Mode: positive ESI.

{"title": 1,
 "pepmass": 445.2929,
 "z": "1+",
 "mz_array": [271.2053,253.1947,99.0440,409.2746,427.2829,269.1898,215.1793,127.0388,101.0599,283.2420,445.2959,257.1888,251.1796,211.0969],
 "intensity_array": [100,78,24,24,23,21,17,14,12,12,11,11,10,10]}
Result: The ion is C27H41O5+. Likely class: Steroids and steroid derivatives. (p = 1.00). It comes off at 5.9 min.
Peak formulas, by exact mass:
99.0440 C5H7O2+
101.0599 C5H9O2+
127.0388 C6H7O3+
211.0969 C11H15O4+
215.1793 C16H23+
251.1796 C19H23+
253.1947 C19H25+
269.1898 C19H25O+
271.2053 C19H27O+
283.2420 C21H31+
409.2746 C27H37O3+
427.2829 C27H39O4+
445.2959 C27H41O5+ precursor

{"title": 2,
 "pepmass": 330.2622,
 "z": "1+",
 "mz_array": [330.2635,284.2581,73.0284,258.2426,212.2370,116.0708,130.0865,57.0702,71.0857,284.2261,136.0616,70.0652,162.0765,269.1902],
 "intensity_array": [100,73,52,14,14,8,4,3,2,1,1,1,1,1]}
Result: The ion is C18H36NO4+. Likely class: Carboxylic acids and derivatives. (p = 0.96). It comes off at 5.8 min.
Peak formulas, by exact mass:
73.0284 C3H5O2+
116.0708 C5H10NO2+
130.0865 C6H12NO2+
212.2370 C14H30N+
258.2426 C15H32NO2+
284.2581 C17H34NO2+
330.2635 C18H36NO4+ precursor

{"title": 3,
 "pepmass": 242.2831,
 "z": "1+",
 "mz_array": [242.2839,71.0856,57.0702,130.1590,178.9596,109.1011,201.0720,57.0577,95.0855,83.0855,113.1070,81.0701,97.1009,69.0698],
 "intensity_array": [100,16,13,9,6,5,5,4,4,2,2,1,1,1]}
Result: The ion is C16H36N+. Likely class: Organonitrogen compounds. (p = 1.00). It comes off at 5.7 min.
Peak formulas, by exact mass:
57.0702 C4H9+
69.0698 C5H9+
71.0856 C5H11+
83.0855 C6H11+
97.1009 C7H13+
130.1590 C8H20N+
242.2839 C16H36N+ precursor

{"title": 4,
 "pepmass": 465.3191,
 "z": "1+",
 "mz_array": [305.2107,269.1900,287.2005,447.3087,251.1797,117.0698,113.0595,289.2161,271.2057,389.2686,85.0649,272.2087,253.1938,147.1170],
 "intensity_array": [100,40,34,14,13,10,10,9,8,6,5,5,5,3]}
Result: C27H45O6+; most likely C27H44O6 as [M+H]+. No structure assigned. Likely class: Steroids and steroid derivatives. (p = 0.94). It comes off at 5.5 min.
Candidates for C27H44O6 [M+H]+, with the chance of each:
atroviolacegenin, CC1C2C(CC3C4CC(O)C5CC(O)C(O)CC5(C)C4CCC32C)OC12CCC(CO)CO2 30%
something else 70%
Peak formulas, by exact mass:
85.0649 C5H9O+
113.0595 C6H9O2+
117.0698 C9H9+
251.1797 C19H23+
271.2057 C19H27O+
287.2005 C19H27O2+
289.2161 C19H29O2+
305.2107 C19H29O3+
389.2686 C24H37O4+

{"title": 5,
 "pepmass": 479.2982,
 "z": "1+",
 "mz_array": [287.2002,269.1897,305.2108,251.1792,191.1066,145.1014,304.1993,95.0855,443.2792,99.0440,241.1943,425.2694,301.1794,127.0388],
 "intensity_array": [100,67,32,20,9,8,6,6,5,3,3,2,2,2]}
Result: C27H43O7+; most likely C27H42O7 as [M+H]+. No structure assigned. Likely class: Steroids and steroid derivatives. (p = 0.96). It comes off at 5.7 min.
Peak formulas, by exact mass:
95.0855 C7H11+
145.1014 C11H13+
191.1066 C12H15O2+
251.1792 C19H23+
269.1897 C19H25O+
287.2002 C19H27O2+
305.2108 C19H29O3+
443.2792 C27H39O5+

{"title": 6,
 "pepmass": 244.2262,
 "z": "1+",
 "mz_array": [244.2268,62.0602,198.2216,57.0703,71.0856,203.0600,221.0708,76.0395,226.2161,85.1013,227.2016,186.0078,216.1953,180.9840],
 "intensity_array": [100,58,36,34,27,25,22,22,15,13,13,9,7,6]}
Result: [M+H]+ of NAE 12:0, C14H29NO2 (rule-based lipid annotation). It comes off at 5.6 min.
Peak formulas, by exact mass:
57.0703 C4H9+
62.0602 C2H8NO+
71.0856 C5H11+
76.0395 C2H6NO2+
85.1013 C6H13+
198.2216 C13H28N+
216.1953 C12H26NO2+
226.2161 C14H28NO+
244.2268 C14H30NO2+ precursor

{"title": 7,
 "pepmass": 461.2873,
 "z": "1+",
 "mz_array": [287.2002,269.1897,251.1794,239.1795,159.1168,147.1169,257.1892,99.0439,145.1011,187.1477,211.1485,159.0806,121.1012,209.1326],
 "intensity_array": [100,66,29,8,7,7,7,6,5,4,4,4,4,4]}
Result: The ion is C27H41O6+. Likely class: Steroids and steroid derivatives. (p = 1.00). It comes off at 5.7 min.
Peak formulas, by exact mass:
99.0439 C5H7O2+
145.1011 C11H13+
147.1169 C11H15+
159.1168 C12H15+
187.1477 C14H19+
239.1795 C18H23+
251.1794 C19H23+
257.1892 C18H25O+
269.1897 C19H25O+
287.2002 C19H27O2+

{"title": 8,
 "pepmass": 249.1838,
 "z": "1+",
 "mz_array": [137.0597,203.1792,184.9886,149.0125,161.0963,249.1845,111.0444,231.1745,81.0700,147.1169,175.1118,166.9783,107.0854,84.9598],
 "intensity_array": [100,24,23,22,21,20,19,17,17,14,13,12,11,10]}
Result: The ion is C16H25O2+. (p = 0.99). It comes off at 5.6 min.
Peak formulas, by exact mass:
81.0700 C6H9+
107.0854 C8H11+
111.0444 C6H7O2+
137.0597 C8H9O2+
147.1169 C11H15+
161.0963 C11H13O+
175.1118 C12H15O+
203.1792 C15H23+
231.1745 C16H23O+
249.1845 C16H25O2+ precursor

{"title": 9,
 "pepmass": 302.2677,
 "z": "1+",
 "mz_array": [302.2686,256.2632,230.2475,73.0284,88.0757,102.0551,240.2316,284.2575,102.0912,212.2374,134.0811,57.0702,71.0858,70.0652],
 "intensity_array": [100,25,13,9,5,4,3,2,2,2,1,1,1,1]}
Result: C17H36NO3+; most likely C17H35NO3 as [M+H]+. No structure assigned. (p = 0.74). It comes off at 5.5 min.
Peak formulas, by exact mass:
57.0702 C4H9+
73.0284 C3H5O2+
88.0757 C4H10NO+
102.0551 C4H8NO2+
102.0912 C5H12NO+
134.0811 C5H12NO3+
212.2374 C14H30N+
230.2475 C14H32NO+
240.2316 C15H30NO+
256.2632 C16H34NO+
284.2575 C17H34NO2+
302.2686 C17H36NO3+ precursor

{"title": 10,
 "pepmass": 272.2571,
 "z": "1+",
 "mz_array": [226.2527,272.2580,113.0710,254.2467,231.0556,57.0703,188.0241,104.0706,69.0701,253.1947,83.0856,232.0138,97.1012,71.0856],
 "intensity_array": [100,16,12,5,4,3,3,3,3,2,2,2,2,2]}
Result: C16H34NO2+; most likely C16H33NO2 as [M+H]+. No structure assigned. Likely class: Carboxylic acids and derivatives. (p = 0.95). It comes off at 6.0 min.
Candidates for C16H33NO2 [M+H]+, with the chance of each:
2-aminohexadecanoic acid, CCCCCCCCCCCCCCC(N)C(=O)O 52%
something else 48%
Peak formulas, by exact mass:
226.2527 C15H32N+
272.2580 C16H34NO2+ precursor

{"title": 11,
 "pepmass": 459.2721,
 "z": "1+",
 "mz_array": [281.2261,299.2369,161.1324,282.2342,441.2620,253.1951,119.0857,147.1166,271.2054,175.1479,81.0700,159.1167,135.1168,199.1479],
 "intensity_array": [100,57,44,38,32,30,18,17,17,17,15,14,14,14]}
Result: The ion is C27H39O6+. Likely class: Steroids and steroid derivatives. (p = 0.93). It comes off at 5.6 min.
Peak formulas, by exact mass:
81.0700 C6H9+
119.0857 C9H11+
135.1168 C10H15+
147.1166 C11H15+
159.1167 C12H15+
161.1324 C12H17+
175.1479 C13H19+
199.1479 C15H19+
253.1951 C19H25+
271.2054 C19H27O+
281.2261 C21H29+
282.2342 C21H30+•
299.2369 C21H31O+
441.2620 C27H37O5+

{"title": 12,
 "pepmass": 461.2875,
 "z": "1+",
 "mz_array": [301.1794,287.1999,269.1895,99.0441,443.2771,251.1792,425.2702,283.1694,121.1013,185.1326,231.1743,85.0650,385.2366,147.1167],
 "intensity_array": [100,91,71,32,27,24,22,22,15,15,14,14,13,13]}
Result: The ion is C27H41O6+. Likely class: Steroids and steroid derivatives. (p = 0.99). It comes off at 5.8 min.
Peak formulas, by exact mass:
85.0650 C5H9O+
99.0441 C5H7O2+
121.1013 C9H13+
147.1167 C11H15+
185.1326 C14H17+
231.1743 C16H23O+
251.1792 C19H23+
269.1895 C19H25O+
283.1694 C19H23O2+
287.1999 C19H27O2+
301.1794 C19H25O3+
385.2366 C24H33O4+

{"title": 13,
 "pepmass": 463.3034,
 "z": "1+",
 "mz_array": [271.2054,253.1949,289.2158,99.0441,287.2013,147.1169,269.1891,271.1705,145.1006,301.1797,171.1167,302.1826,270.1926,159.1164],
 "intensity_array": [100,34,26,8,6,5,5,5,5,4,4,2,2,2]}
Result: The ion is C27H43O6+. (p = 0.99). It comes off at 5.8 min.
Peak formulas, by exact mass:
99.0441 C5H7O2+
145.1006 C11H13+
147.1169 C11H15+
253.1949 C19H25+
269.1891 C19H25O+
271.2054 C19H27O+
287.2013 C19H27O2+
289.2158 C19H29O2+

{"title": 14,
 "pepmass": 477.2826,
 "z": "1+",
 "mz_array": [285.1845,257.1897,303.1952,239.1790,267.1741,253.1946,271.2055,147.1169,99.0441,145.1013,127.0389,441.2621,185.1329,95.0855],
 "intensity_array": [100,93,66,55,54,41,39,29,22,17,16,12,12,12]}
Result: C27H41O7+; most likely C27H40O7 as [M+H]+. No structure assigned. Likely class: Steroids and steroid derivatives. (p = 0.76). It comes off at 5.6 min.
Peak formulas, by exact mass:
95.0855 C7H11+
99.0441 C5H7O2+
127.0389 C6H7O3+
145.1013 C11H13+
147.1169 C11H15+
185.1329 C14H17+
239.1790 C18H23+
253.1946 C19H25+
257.1897 C18H25O+
267.1741 C19H23O+
271.2055 C19H27O+
285.1845 C19H25O2+
303.1952 C19H27O3+
441.2621 C27H37O5+

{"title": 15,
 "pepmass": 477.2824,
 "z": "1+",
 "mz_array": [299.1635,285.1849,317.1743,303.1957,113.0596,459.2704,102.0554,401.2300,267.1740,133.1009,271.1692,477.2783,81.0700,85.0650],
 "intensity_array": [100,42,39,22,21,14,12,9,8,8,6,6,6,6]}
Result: Ion formula probably C27H41O7+. (p = 0.75). It comes off at 5.9 min.
Peak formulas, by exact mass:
81.0700 C6H9+
85.0650 C5H9O+
113.0596 C6H9O2+
133.1009 C10H13+
267.1740 C19H23O+
271.1692 C18H23O2+
285.1849 C19H25O2+
299.1635 C19H23O3+
303.1957 C19H27O3+
317.1743 C19H25O4+

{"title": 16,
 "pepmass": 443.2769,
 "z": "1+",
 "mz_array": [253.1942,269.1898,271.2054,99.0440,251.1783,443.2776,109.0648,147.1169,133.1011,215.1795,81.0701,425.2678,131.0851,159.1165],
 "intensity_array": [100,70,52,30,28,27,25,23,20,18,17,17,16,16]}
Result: The ion is C27H39O5+. Likely class: Steroids and steroid derivatives. (p = 0.99). It comes off at 5.4 min.
Peak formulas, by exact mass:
81.0701 C6H9+
99.0440 C5H7O2+
109.0648 C7H9O+
131.0851 C10H11+
133.1011 C10H13+
147.1169 C11H15+
159.1165 C12H15+
215.1795 C16H23+
253.1942 C19H25+
269.1898 C19H25O+
271.2054 C19H27O+
425.2678 C27H37O4+
443.2776 C27H39O5+ precursor

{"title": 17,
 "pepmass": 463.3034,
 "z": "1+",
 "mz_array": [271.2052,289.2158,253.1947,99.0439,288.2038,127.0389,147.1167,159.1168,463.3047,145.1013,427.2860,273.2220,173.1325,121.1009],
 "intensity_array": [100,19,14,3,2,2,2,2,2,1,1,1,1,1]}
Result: The ion is C27H43O6+. (p = 0.99). It comes off at 6.0 min.
Peak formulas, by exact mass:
253.1947 C19H25+
271.2052 C19H27O+
289.2158 C19H29O2+
463.3047 C27H43O6+ precursor

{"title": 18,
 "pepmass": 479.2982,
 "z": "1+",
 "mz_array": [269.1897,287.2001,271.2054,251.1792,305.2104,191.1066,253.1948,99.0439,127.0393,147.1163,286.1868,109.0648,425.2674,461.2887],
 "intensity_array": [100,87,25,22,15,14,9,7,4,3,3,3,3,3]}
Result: The ion is C27H43O7+. (p = 0.94). It comes off at 5.4 min.
Peak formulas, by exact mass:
99.0439 C5H7O2+
191.1066 C12H15O2+
251.1792 C19H23+
253.1948 C19H25+
269.1897 C19H25O+
271.2054 C19H27O+
287.2001 C19H27O2+
305.2104 C19H29O3+

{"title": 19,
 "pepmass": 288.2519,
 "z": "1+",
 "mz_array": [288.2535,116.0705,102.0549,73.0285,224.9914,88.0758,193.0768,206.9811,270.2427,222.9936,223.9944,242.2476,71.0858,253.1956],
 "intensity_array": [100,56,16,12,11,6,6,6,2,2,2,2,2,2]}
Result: C16H34NO3+; most likely C16H33NO3 as [M+H]+. No structure assigned. Likely class: Carboxylic acids and derivatives. (p = 0.92). It comes off at 5.6 min.
Candidates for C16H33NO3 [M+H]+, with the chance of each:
2-(dodecylamino)-3-hydroxybutanoic acid, CCCCCCCCCCCCNC(C(=O)O)C(C)O 11%
Lauryl diethanolamide, CCCCCCCCCCCC(=O)N(CCO)CCO 8%
something else 81%
Peak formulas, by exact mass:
73.0285 C3H5O2+
88.0758 C4H10NO+
102.0549 C4H8NO2+
116.0705 C5H10NO2+
242.2476 C15H32NO+
270.2427 C16H32NO2+
288.2535 C16H34NO3+ precursor

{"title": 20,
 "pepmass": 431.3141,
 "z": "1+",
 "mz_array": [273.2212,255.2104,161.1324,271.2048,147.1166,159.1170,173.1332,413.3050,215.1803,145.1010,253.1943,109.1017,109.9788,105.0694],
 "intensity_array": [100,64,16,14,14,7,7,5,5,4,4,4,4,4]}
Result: The ion is C27H43O4+. Likely class: Steroids and steroid derivatives. (p = 1.00). It comes off at 5.9 min.
Peak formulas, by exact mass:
145.1010 C11H13+
147.1166 C11H15+
159.1170 C12H15+
161.1324 C12H17+
173.1332 C13H17+
215.1803 C16H23+
253.1943 C19H25+
255.2104 C19H27+
271.2048 C19H27O+
273.2212 C19H29O+
413.3050 C27H41O3+

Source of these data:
Source: Equus quagga boehmi
Instrument: Q Exactive
Study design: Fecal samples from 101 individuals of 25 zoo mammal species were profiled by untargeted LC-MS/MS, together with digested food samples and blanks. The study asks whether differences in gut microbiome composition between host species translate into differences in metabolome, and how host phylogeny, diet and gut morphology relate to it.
Material: feces
Method: LC-MS/MS, Q Exactive, DDA
Extract: 50% methanol
Study: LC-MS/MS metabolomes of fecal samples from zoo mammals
Keywords: Feces
Repository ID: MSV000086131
